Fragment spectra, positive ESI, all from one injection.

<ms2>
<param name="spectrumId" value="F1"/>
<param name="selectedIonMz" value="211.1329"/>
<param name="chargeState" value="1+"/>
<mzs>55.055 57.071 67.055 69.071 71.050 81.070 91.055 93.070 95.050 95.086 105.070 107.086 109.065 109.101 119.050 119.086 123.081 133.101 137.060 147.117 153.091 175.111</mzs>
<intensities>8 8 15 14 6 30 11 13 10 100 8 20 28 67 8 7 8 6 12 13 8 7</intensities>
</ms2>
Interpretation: The ion is C12H19O3+. (p = 1.00). Retention 10.4 min.

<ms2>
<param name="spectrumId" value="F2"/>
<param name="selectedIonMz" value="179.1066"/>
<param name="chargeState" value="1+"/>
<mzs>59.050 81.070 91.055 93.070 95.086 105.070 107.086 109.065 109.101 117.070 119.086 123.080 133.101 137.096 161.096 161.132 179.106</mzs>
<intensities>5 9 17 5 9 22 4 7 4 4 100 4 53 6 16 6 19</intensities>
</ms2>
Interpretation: The ion is C11H15O2+. (p = 1.00). Retention 10.5 min.

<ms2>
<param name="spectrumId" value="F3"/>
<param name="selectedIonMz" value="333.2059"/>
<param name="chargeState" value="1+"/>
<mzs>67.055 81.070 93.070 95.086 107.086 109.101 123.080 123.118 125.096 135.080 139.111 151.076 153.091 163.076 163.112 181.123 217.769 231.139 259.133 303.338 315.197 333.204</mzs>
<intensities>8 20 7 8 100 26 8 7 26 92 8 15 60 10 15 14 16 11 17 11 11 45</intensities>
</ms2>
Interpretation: Likely formula C20H28O4 ([M+H]+, ion C20H29O4+). (p = 0.77). Retention 10.4 min.

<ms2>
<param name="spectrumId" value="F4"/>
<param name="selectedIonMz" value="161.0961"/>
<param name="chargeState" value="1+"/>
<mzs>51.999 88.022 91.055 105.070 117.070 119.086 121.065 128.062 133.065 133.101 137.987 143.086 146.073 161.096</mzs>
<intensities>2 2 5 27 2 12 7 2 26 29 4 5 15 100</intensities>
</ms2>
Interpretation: The ion is C11H13O+. (p = 1.00). Retention 10.8 min.

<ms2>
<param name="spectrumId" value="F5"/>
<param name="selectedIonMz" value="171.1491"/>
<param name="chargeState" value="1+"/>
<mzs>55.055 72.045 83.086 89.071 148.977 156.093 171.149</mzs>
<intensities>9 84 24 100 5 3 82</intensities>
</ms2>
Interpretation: Likely formula C9H18N2O ([M+H]+, ion C9H19N2O+). (p = 0.90). Retention 10.6 min.
Chance of each structure for C9H18N2O [M+H]+: 3-Cyclohexyl-1,1-dimethylurea, CN(C)C(=O)NC1CCCCC1 (28%); not listed (72%)

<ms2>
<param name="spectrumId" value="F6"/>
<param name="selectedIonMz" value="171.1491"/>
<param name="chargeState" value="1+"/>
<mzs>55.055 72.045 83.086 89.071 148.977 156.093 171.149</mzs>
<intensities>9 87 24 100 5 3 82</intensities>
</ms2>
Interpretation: Likely formula C9H18N2O ([M+H]+, ion C9H19N2O+). (p = 0.90). Retention 10.3 min.
Chance of each structure for C9H18N2O [M+H]+: 3-Cyclohexyl-1,1-dimethylurea, CN(C)C(=O)NC1CCCCC1 (28%); not listed (72%)

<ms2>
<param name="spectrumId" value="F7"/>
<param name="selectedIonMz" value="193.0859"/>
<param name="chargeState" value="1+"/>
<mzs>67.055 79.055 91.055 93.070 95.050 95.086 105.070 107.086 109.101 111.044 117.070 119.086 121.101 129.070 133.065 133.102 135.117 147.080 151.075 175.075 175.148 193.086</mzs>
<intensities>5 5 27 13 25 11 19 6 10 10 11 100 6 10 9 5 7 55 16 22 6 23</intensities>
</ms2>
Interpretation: The ion is C11H13O3+. (p = 1.00). Retention 10.2 min.

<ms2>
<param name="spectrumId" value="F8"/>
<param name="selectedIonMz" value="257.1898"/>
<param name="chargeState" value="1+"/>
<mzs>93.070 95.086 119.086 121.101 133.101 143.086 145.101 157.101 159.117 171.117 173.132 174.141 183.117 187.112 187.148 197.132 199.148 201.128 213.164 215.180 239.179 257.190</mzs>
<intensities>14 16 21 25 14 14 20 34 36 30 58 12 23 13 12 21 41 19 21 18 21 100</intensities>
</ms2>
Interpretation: The ion is C18H25O+. (p = 1.00). Retention 10.5 min.

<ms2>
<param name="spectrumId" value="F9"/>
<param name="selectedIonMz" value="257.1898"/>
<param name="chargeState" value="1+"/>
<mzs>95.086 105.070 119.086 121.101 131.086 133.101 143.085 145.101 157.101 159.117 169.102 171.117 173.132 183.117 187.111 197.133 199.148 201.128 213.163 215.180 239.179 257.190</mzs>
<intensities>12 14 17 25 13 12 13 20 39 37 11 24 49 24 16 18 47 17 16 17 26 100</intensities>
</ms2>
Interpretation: The ion is C18H25O+. (p = 1.00). Retention 10.6 min.

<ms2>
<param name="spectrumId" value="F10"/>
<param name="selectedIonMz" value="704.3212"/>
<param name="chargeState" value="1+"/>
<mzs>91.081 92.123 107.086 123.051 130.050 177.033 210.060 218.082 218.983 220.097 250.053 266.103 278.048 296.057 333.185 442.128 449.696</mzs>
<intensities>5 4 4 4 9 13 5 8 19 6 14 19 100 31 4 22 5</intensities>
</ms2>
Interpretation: Unassigned. Retention 10.3 min.

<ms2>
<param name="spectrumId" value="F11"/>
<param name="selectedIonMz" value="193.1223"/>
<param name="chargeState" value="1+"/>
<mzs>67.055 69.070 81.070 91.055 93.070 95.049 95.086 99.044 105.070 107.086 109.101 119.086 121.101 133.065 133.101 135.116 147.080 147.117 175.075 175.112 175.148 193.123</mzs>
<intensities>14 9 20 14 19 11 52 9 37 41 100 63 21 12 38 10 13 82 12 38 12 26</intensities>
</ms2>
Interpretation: The ion is C12H17O2+. (p = 0.98). Retention 10.4 min.

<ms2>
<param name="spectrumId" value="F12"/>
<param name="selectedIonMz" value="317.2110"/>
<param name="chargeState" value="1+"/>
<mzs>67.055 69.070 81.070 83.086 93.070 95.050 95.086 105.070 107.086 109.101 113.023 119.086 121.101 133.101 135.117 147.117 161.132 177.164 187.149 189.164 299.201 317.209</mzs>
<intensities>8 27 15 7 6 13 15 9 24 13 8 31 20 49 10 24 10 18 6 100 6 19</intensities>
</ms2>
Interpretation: The ion is C20H29O3+. (p = 1.00). Retention 10.6 min.

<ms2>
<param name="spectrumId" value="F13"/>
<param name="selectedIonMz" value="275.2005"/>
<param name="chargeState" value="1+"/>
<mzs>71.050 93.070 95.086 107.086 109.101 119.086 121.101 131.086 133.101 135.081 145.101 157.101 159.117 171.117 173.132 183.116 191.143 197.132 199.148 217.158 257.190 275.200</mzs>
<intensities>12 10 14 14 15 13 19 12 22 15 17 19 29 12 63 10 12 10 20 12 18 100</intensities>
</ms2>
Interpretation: The ion is C18H27O2+. Likely class: Prenol lipids. (p = 1.00). Retention 10.7 min.

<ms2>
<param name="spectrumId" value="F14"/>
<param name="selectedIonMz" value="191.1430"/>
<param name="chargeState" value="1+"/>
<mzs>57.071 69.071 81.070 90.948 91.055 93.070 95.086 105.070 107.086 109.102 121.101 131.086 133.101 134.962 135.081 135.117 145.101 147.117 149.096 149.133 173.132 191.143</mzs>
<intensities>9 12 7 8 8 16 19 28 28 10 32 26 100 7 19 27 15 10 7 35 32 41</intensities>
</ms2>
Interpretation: The ion is C13H19O+. (p = 1.00). Retention 10.6 min.

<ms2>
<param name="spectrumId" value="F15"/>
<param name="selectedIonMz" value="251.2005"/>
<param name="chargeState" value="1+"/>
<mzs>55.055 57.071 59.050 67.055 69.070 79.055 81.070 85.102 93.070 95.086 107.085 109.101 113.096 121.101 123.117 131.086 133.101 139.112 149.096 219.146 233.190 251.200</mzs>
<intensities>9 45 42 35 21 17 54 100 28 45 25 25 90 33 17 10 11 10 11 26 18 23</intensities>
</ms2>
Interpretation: The ion is C16H27O2+. (p = 1.00). Retention 10.6 min.

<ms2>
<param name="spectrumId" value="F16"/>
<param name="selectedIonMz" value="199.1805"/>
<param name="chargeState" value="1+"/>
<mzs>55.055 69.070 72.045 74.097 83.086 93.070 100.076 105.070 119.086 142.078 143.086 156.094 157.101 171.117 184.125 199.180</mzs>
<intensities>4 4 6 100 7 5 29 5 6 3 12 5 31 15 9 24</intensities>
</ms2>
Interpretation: Likely formula C11H22N2O ([M+H]+, ion C11H23N2O+). (p = 0.93). Retention 10.8 min.
Chance of each structure for C11H22N2O [M+H]+: 3-cyclohexyl-1,1-diethylurea, CCN(CC)C(=O)NC1CCCCC1 (27%); not listed (73%)

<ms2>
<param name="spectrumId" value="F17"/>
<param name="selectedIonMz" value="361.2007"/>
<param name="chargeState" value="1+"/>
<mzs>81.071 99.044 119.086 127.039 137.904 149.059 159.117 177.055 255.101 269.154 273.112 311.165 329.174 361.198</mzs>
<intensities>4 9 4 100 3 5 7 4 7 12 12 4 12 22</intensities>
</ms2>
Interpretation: The ion is C21H29O5+. (p = 0.98). Retention 10.5 min.

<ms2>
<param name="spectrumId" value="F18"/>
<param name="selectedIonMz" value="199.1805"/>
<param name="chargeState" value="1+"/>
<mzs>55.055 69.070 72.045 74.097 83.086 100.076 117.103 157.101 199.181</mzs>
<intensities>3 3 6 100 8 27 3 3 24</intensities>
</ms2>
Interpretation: Likely formula C11H22N2O ([M+H]+, ion C11H23N2O+). Likely class: Organic carbonic acids and derivatives. (p = 0.96). Retention 10.3 min.
Chance of each structure for C11H22N2O [M+H]+: 3-cyclohexyl-1,1-diethylurea, CCN(CC)C(=O)NC1CCCCC1 (20%); not listed (80%)

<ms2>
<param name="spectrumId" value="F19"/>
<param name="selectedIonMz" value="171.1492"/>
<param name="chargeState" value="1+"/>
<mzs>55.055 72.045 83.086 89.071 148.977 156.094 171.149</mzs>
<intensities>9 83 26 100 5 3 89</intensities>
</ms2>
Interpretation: Likely formula C9H18N2O ([M+H]+, ion C9H19N2O+). (p = 0.91). Retention 10.4 min.
Chance of each structure for C9H18N2O [M+H]+: 3-Cyclohexyl-1,1-dimethylurea, CN(C)C(=O)NC1CCCCC1 (28%); not listed (72%)

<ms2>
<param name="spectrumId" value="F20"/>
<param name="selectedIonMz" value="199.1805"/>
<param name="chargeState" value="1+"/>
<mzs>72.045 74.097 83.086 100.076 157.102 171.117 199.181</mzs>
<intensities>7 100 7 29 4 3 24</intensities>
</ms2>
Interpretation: Likely formula C11H22N2O ([M+H]+, ion C11H23N2O+). (p = 0.96). Retention 10.3 min.
Chance of each structure for C11H22N2O [M+H]+: 3-cyclohexyl-1,1-diethylurea, CCN(CC)C(=O)NC1CCCCC1 (20%); not listed (80%)

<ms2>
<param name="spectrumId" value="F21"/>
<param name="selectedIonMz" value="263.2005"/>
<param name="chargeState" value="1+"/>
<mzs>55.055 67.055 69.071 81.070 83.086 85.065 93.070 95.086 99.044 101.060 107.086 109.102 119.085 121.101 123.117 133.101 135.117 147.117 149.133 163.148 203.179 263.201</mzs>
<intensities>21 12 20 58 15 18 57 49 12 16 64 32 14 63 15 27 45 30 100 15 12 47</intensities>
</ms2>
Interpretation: The ion is C17H27O2+. (p = 1.00). Retention 10.8 min.

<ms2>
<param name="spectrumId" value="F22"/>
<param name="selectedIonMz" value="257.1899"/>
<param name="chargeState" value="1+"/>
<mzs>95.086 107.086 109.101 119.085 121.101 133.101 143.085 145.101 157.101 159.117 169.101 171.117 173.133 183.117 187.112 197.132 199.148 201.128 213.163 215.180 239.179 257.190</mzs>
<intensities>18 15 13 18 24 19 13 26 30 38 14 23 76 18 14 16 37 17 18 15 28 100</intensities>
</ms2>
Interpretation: The ion is C18H25O+. (p = 1.00). Retention 10.7 min.

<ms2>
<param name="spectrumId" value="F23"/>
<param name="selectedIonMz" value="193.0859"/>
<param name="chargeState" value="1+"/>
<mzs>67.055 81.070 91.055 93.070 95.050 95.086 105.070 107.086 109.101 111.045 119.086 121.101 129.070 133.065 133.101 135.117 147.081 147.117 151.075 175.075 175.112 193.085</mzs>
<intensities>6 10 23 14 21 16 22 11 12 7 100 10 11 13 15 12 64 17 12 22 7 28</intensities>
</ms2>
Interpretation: The ion is C11H13O3+. (p = 1.00). Retention 10.6 min.

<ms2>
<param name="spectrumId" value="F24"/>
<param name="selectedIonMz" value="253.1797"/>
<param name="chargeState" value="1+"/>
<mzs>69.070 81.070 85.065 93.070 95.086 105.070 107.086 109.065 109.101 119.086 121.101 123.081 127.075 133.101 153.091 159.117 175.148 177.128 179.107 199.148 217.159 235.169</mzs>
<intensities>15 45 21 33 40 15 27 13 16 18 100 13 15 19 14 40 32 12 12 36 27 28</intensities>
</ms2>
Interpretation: Likely formula C15H24O3 ([M+H]+, ion C15H25O3+). (p = 0.93). Retention 10.4 min.
Chance of each structure for C15H24O3 [M+H]+: tricinonoic acid, C=C(C=CC(CCC(C)=O)C(C)C)CCC(=O)O (15%); 7-methylidene-10-oxo-4-propan-2-ylundec-5-enoic acid, C=C(C=CC(CCC(=O)O)C(C)C)CCC(C)=O (8%); not listed (77%)

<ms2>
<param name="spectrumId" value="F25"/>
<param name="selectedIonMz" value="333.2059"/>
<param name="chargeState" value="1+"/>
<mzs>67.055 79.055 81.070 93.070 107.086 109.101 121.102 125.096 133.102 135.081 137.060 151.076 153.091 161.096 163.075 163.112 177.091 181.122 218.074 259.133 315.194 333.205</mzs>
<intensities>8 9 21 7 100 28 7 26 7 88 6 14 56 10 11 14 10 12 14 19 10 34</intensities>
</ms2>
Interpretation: Likely formula C20H28O4 ([M+H]+, ion C20H29O4+). (p = 0.77). Retention 10.3 min.

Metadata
Organism: Synechococcus elongatus PCC 7942
Acquired on: Q Exactive HF
Preparation in this study: Shaking flask cultures centrifuged; supernatant extracted by SPE, cell pellet extracted with 80% methanol; Q Exactive HF non-targeted LC-MS/MS.
Run details: setting: shaking flask culture; material: culture supernatant; extract: solid phase extraction
Title: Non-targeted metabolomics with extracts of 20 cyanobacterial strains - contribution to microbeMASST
